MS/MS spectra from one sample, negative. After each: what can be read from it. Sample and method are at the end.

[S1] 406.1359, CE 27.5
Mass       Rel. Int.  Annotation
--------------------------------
57.0345    2
59.0139    18         C2H3O2-
61.9883    2
68.9981    2
69.9517    4
71.0139    19         C3H3O2-
72.9931    5          C2HO3-
73.0295    3
75.0088    16         C2H3O3-
85.0296    18         C4H5O2-
87.0090    6          C3H3O3-
89.0249    5          C3H5O3-
95.0141    4          C5H3O2-
99.0088    10         C4H3O3-
101.0243   2
113.0246   20         C5H5O3-
114.0562   100        C5H8NO2-
115.0593   2
117.0196   4
129.0190   2
156.0667   42         C7H10NO3-
175.0245   2
231.0513   4          C9H11O7-
249.0617   93         C9H13O8-
250.0652   7
406.1355   57         C16H24NO11- (precursor)
ID: Ion formula C16H24NO11-; adduct and structure open. Likely class: Carboxylic acids and derivatives. Estimated probability 0.99.

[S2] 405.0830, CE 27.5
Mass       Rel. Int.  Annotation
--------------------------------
57.0345    5          C3H5O-
58.0061    6
59.0139    34         C2H3O2-
71.0139    15         C3H3O2-
73.0294    5          C3H5O2-
85.0296    5          C4H5O2-
87.0090    6          C3H3O3-
89.0245    11         C3H5O3-
93.0347    12         C6H5O-
101.0245   7          C4H5O3-
107.0505   13         C7H7O-
108.0220   6
113.0247   6          C5H5O3-
119.0506   4          C8H7O-
123.0455   13         C7H7O2-
147.0455   5          C9H7O2-
149.0610   14         C9H9O2-
152.0117   9
165.0559   100        C9H9O3-
166.0591   6
167.0351   34         C8H7O4-
193.0508   23         C10H9O4-
217.1086   5
237.0410   5          C11H9O6-
281.0945   5
287.1862   4
311.1037   14
329.1142   5
ID: Ion formula probably C19H17O10-. Estimated probability 0.83.

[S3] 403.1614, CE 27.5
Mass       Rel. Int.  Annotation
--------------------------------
59.0139    73         C2H3O2-
60.0172    2
61.9884    20
69.0346    3
71.0139    21         C3H3O2-
73.0296    4          C3H5O2-
75.0089    2
85.0297    7          C4H5O2-
87.0089    2
89.0245    13         C3H5O3-
93.0346    3
95.0504    2
101.0245   13         C4H5O3-
107.0503   3          C7H7O-
113.0247   8          C5H5O3-
119.0353   6          C4H7O4-
121.0663   2
137.0246   5          C7H5O3-
149.0973   15         C10H13O-
161.0458   4          C6H9O5-
161.0973   19         C11H13O-
163.0771   2
177.0406   3
179.1078   26         C11H15O2-
195.0509   4          C6H11O7-
223.0980   3
225.0407   2
403.1615   100        C18H27O10- (precursor)
ID: Ion formula C18H27O10-; adduct and structure open. Likely class: Fatty Acyls. Estimated probability 1.00.

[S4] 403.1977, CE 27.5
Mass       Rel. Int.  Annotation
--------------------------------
57.0345    9          C3H5O-
59.0139    77         C2H3O2-
71.0139    45         C3H3O2-
73.0295    10         C3H5O2-
83.0139    5          C4H3O2-
85.0296    11         C4H5O2-
87.0089    6          C3H3O3-
89.0245    50         C3H5O3-
101.0245   32         C4H5O3-
113.0247   20         C5H5O3-
119.0351   24         C4H7O4-
123.0818   7          C8H11O-
124.0531   9
139.0766   43         C8H11O2-
143.0353   4
151.0766   19         C9H11O2-
161.0459   8          C6H9O5-
163.1126   4          C11H15O-
179.0565   9          C6H11O6-
179.1079   16         C11H15O2-
193.1236   11         C12H17O2-
205.1235   9          C13H17O2-
211.1341   4          C12H19O3-
221.1182   3
223.1341   16         C13H19O3-
241.1447   100        C13H21O4-
242.1485   8
403.1982   33         C19H31O9- (precursor)
ID: Likely formula C19H32O9 ([M-H]-, ion C19H31O9-). Estimated probability 0.99.

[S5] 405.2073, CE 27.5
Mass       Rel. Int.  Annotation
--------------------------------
134.0374   3
149.0245   5          C8H5O3-
149.0609   4
212.0847   3
225.0922   100        C15H13O2-
226.0956   8
227.1082   4
237.0923   4
239.1085   2
265.1228   4          C18H17O2-
361.2177   17         C25H29O2- (CO2 lost)
362.2234   3
405.2075   86         C26H29O4- (precursor)
ID: Likely formula C26H30O4 ([M-H]-, ion C26H29O4-). Estimated probability 0.86.

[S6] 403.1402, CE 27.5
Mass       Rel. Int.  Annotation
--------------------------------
59.0138    7          C2H3O2-
81.0346    2
122.0375   19         C7H6O2-•
169.1022   2
171.0817   8          C12H11O-
213.0923   100        C14H13O2-
214.0956   10
239.0718   2
403.1401   60         C21H23O8- (precursor)
ID: Likely formula C21H24O8 ([M-H]-, ion C21H23O8-). Estimated probability 0.99.

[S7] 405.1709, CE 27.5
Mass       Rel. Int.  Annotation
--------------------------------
165.0709   1          C13H9-
181.0664   3          C13H9O-
209.0604   4          C14H9O2-
221.0613   3          C15H9O2-
237.0559   3          C15H9O3-
249.0567   3          C16H9O3-
253.0504   14         C15H9O4-
254.0547   1
273.0927   1          C19H13O2-
277.0879   1          C18H13O3-
281.0456   15         C16H9O5-
282.0510   4
291.1025   1          C19H15O3-
292.1103   1
293.0462   12         C17H9O5-
294.0514   1
295.0609   2          C17H11O5-
307.0609   3          C18H11O5- (C7H14 lost)
317.0823   5          C20H13O4- (C5H12O lost)
318.0881   2
319.0982   9          C20H15O4- (C5H10O lost)
320.1013   2
321.0773   5          C19H13O5- (C6H12 lost)
322.0839   2
335.0927   3          C20H15O5- (C5H10 lost)
336.1003   12         C20H16O5-•
337.1039   2
405.1707   100        C25H25O5- (precursor)
ID: Likely formula C25H26O5 ([M-H]-, ion C25H25O5-). Estimated probability 0.99.

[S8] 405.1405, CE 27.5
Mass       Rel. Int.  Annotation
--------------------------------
59.0139    100        C2H3O2-
61.9884    29
71.0139    68         C3H3O2-
72.9931    9          C2HO3-
75.0088    7          C2H3O3-
83.0142    6          C4H3O2-
85.0296    17         C4H5O2-
87.0088    12         C3H3O3-
89.0246    81         C3H5O3-
95.0141    10         C5H3O2-
101.0245   39         C4H5O3-
113.0249   33         C5H5O3-
114.0562   29
119.0352   31         C4H7O4-
121.0300   7          C7H5O2-
143.0355   6          C6H7O4-
149.0244   23         C8H5O3-
156.0668   14
165.0196   6          C8H5O4-
177.0195   96         C9H5O4-
179.0346   8          C9H7O4-
179.0565   8          C6H11O6-
192.0432   42         C10H8O4-•
195.0665   16         C10H11O4-
207.0669   9          C11H11O4-
210.0543   9
225.0769   18         C11H13O5-
249.0622   23         C9H13O8-
ID: Ion formula C17H25O11-; adduct and structure open. Estimated probability 1.00.

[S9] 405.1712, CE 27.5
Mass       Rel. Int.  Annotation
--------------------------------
57.0345    5          C3H5O-
59.0139    4          C2H3O2-
67.0190    4          C4H3O-
70.0211    3
83.0502    2          C5H7O-
119.0504   14         C8H7O-
123.0817   4          C8H11O-
158.0741   4          C11H10O-•
169.0660   2          C12H9O-
173.0973   19         C12H13O-
175.0766   2          C11H11O2-
211.0760   5          C14H11O2-
223.0767   4          C15H11O2-
235.0766   5          C16H11O2-
237.0924   19         C16H13O2-
238.0956   2
261.0924   2          C18H13O2-
273.1130   4          C16H17O4-
285.1137   2          C17H17O4-
291.1383   4
303.1409   5
341.1551   2          C24H21O2- (CH2O2 + H2O lost)
343.1704   19         C24H23O2- (CH2O3 lost)
344.1745   3
361.1811   30         C24H25O3- (CO2 lost)
362.1837   4
387.1601   4          C25H23O4- (H2O lost)
405.1707   100        C25H25O5- (precursor)
ID: Likely formula C25H26O5 ([M-H]-, ion C25H25O5-). Estimated probability 0.99.
Chance of each structure for C25H26O5 [M-H]-: CC(C)(O)C=CCC1(C)C=Cc2c(cc(C=Cc3ccccc3)c(C(=O)O)c2O)O1 42% | none of these 58%

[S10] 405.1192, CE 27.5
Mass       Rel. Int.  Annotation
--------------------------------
59.0138    31         C2H3O2-
71.0139    19         C3H3O2-
75.0088    35         C2H3O3-
83.0139    63         C4H3O2-
85.0296    14         C4H5O2-
87.0088    7          C3H3O3-
89.0245    15         C3H5O3-
95.0504    10         C6H7O-
99.0090    8          C4H3O3-
108.0216   10         C6H4O2-•
109.0299   9          C6H5O2-
111.0453   17         C6H7O2-
123.0451   11         C7H7O2-
135.0301   60         C4H7O5-
138.0320   8          C7H6O3-•
139.0402   10         C7H7O3-
142.9987   63         C5H3O5-
147.0819   11         C10H11O-
167.0351   25         C8H7O4-
173.0093   12         C6H5O6-
173.0609   25         C11H9O2-
225.0922   12         C15H13O2-
225.1491   9
231.1025   27         C14H15O3-
243.1029   10         C15H15O3-
361.1299   7          C19H21O7- (CO2 lost)
387.1089   11         C20H19O8- (H2O lost)
405.1192   100        C20H21O9- (precursor)
ID: Ion formula C20H21O9-; adduct and structure open. Estimated probability 0.98.

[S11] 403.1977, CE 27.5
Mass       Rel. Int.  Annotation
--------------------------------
55.0188    3          C3H3O-
57.0345    6          C3H5O-
58.0061    3
59.0139    76         C2H3O2-
71.0139    59         C3H3O2-
72.9931    4          C2HO3-
73.0296    11         C3H5O2-
83.0139    7          C4H3O2-
85.0296    18         C4H5O2-
87.0089    3          C3H3O3-
89.0245    38         C3H5O3-
95.0140    4          C5H3O2-
99.0089    4          C4H3O3-
101.0245   35         C4H5O3-
113.0246   23         C5H5O3-
119.0351   14         C4H7O4-
124.0530   3
139.0766   19
149.0980   3
151.0765   7
159.0300   3          C6H7O5-
161.0457   15         C6H9O5-
179.1080   9
193.1232   4
223.1339   7          C13H19O3-
241.1447   100        C13H21O4-
242.1481   9
403.1999   14         C19H31O9- (precursor)
ID: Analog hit: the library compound | CC(O)C=CC1C(C)C(OC2OC(CO)C(O)C(O)C2O)C(O)CC1(C)C | [M-H]- | delta +13.9793 | +O -H2. So [M-H]- of C19H32O9. The scaffold is a hypothesis.

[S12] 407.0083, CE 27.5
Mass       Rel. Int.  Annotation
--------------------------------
59.0139    3
212.0479   2
216.0425   2
240.0428   3
255.0301   6
283.0249   16
284.0323   10         C15H8O6-•
299.0560   2
311.0201   10
312.0277   20
327.0511   100        C17H11O7- (SO3 lost)
328.0547   11
379.1195   2
407.0081   12         C17H11O10S- (precursor)
ID: Likely formula C17H12O10S ([M-H]-, ion C17H11O10S-). Estimated probability 0.95.

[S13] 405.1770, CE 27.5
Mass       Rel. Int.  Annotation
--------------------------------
59.0138    50         C2H3O2-
71.0139    22         C3H3O2-
72.9932    2
73.0295    5          C3H5O2-
75.0088    7          C2H3O3-
83.0139    6          C4H3O2-
85.0295    6          C4H5O2-
87.0088    2
89.0245    25         C3H5O3-
95.0140    2
95.0503    2
101.0246   11         C4H5O3-
111.0453   4          C6H7O2-
113.0246   9          C5H5O3-
119.0352   8          C4H7O4-
135.0302   19         C4H7O5-
163.1131   5          C11H15O-
181.1235   28         C11H17O2-
182.1265   2
225.1133   100        C12H17O4-
226.1169   8
311.1041   4
405.1768   37         C18H29O10- (precursor)
ID: Ion formula C18H29O10-; adduct and structure open. Estimated probability 1.00.

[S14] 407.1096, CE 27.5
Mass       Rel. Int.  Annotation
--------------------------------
59.0139    45         C2H3O2-
71.0138    14         C3H3O2-
82.0299    10         C4H4NO-
85.0294    9          C4H5O2-
89.0244    12         C3H5O3-
101.0244   8          C4H5O3-
113.0243   7          C5H5O3-
164.0352   7          C8H6NO3-
217.0615   10         C11H9N2O3-
229.0609   9
231.0772   14         C12H11N2O3-
243.0412   23         C12H7N2O4-
244.0488   14         C12H8N2O4-•
244.0985   14         C14H14NO3-
257.0564   19         C13H9N2O4-
258.0643   7
259.0724   45         C13H11N2O4-
259.1073   7
271.0724   24         C14H11N2O4-
287.1038   74         C15H15N2O4-
288.0874   7          C15H14NO5-
291.0996   11         C14H15N2O5-
313.0831   100        C16H13N2O5- (C2H6O4 lost)
314.0876   10
331.0942   57         C16H15N2O6- (C2H4O3 lost)
345.1088   8          C17H17N2O6- (CH2O3 lost)
375.0843   17         C17H15N2O8- (CH4O lost)
407.1092   54         C18H19N2O9- (precursor)
ID: Ion formula C18H19N2O9-; adduct and structure open. Estimated probability 0.93.

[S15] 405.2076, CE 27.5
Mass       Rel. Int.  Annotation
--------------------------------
59.0138    2
96.9601    2
119.0504   66         C8H7O-
120.0538   3
136.0164   2
145.0298   2
157.0661   3          C11H9O-
159.0453   3          C10H7O2-
187.0402   4          C11H7O3-
190.0636   3
201.0556   8          C12H9O3-
202.0628   2
266.0599   2
267.0663   2
271.1334   1
279.0668   4          C17H11O4-
281.0817   4          C17H13O4-
293.0811   2
321.1135   16         C20H17O4- (C6H12 lost)
322.1169   2
405.2077   100        C26H29O4- (precursor)
ID: Likely formula C26H30O4 ([M-H]-, ion C26H29O4-). Estimated probability 0.99.
Chance of each structure for C26H30O4 [M-H]-: COc1ccc(C(=O)C=Cc2ccc(O)cc2)c(O)c1CC=C(C)CCC=C(C)C 14% | COc1ccc(C=CC(=O)c2ccc(O)c(CC=C(C)CCC=C(C)C)c2O)cc1 (in silico) 9% | COc1c(C(=O)C=Cc2ccc(O)cc2)ccc(O)c1CC=C(C)CCC=C(C)C (in silico) 3% | none of these 74%

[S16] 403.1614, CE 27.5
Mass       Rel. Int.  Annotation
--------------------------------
59.0139    82         C2H3O2-
61.9881    3
69.0346    2
71.0139    26         C3H3O2-
72.9931    2          C2HO3-
73.0296    8          C3H5O2-
83.0141    2          C4H3O2-
85.0296    10         C4H5O2-
87.0088    4          C3H3O3-
89.0245    18         C3H5O3-
99.0089    3          C4H3O3-
101.0245   17         C4H5O3-
109.0659   2
113.0246   11         C5H5O3-
119.0351   7          C4H7O4-
121.0659   2
131.0354   2          C5H7O4-
145.0657   2
153.0922   2
161.0459   6
161.0975   2
163.0766   4
179.0560   2          C6H11O6-
179.1080   3
181.0506   3
181.0868   3
241.1444   4
403.1608   100        C18H27O10- (precursor)
ID: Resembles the [M-H]- spectrum of Glucopyranoside, 2-phenylethyl 2-O-beta-D-xylopyranosyl- (OCC1OC(OCCc2ccccc2)C(OC2OCC(O)C(O)C2O)C(O)C1O, m/z 415.1610); the precursor differs by -C. Likely C18H28O10, observed as [M-H]-. The formula is firmer than the structure.

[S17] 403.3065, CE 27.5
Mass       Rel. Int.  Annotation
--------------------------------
59.0139    100        C2H3O2-
93.0709    2
213.1859   4          C13H25O2-
343.2857   2
ID: Ion formula probably C22H43O6-. Estimated probability 0.68.

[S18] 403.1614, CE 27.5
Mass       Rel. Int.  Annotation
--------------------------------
59.0139    73         C2H3O2-
60.0172    2
61.9884    20
69.0346    3
71.0139    21         C3H3O2-
73.0296    4          C3H5O2-
75.0089    2
85.0297    7          C4H5O2-
87.0089    2
89.0245    13         C3H5O3-
93.0346    3
95.0504    2
101.0245   13         C4H5O3-
107.0503   3          C7H7O-
113.0247   8          C5H5O3-
119.0353   6          C4H7O4-
121.0663   2
137.0246   5          C7H5O3-
149.0973   15         C10H13O-
161.0458   4          C6H9O5-
161.0973   19         C11H13O-
163.0771   2
177.0406   3
179.1078   26         C11H15O2-
195.0509   4          C6H11O7-
223.0980   3
225.0407   2
403.1615   100        C18H27O10- (precursor)
ID: Ion formula C18H27O10-; adduct and structure open. Likely class: Fatty Acyls. Estimated probability 1.00.

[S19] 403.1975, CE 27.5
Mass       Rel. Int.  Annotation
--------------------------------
55.0188    4          C3H3O-
57.0345    6          C3H5O-
58.0060    4
59.0139    100        C2H3O2-
71.0139    63         C3H3O2-
72.9931    4          C2HO3-
73.0296    10         C3H5O2-
83.0139    6          C4H3O2-
85.0296    17         C4H5O2-
87.0089    3          C3H3O3-
89.0245    53         C3H5O3-
95.0140    5          C5H3O2-
96.9601    4
99.0090    4
101.0246   49         C4H5O3-
113.0246   27         C5H5O3-
119.0352   28         C4H7O4-
139.0766   12
143.0350   5          C6H7O4-
149.0457   3          C5H9O5-
151.0768   4
161.0456   12         C6H9O5-
179.0565   6          C6H11O6-
179.1075   4
223.1339   6          C13H19O3-
241.1447   25
271.1562   5
403.1982   58         C19H31O9- (precursor)
ID: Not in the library, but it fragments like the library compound (CC1=C(COC2OC(CO)C(O)C(O)C2O)C(C(CO)C(=O)O)CC1) offset by +42.0470 = +C3H6. Formula C19H32O9, [M-H]-. Treat the relationship as a lead only.

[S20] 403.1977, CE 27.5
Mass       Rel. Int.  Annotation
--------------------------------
55.0187    1
57.0344    3          C3H5O-
59.0139    47         C2H3O2-
71.0139    25         C3H3O2-
71.0502    1
72.9930    1
73.0295    6          C3H5O2-
83.0141    4          C4H3O2-
85.0296    8          C4H5O2-
87.0088    5          C3H3O3-
89.0244    4          C3H5O3-
95.0137    1
99.0088    2
101.0245   12         C4H5O3-
113.0246   5          C5H5O3-
125.0246   1
153.1284   2
174.0169   2
181.1237   3          C11H17O2-
198.0690   2
199.1341   22         C11H19O3-
200.1376   1
255.1600   1
343.1761   21         C17H27O7- (C2H4O2 lost)
344.1783   2
361.1869   56         C17H29O8- (C2H2O lost)
362.1910   7
403.1973   100        C19H31O9- (precursor)
ID: Ion formula C19H31O9-; adduct and structure open. Estimated probability 1.00.

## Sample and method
Species named by the depositors: Amorpha fruticosa
Mass spectrometer: Q Exactive
Title: Reference metabolome of Amorpha fruticosa, several tissues, redundant spectra removed
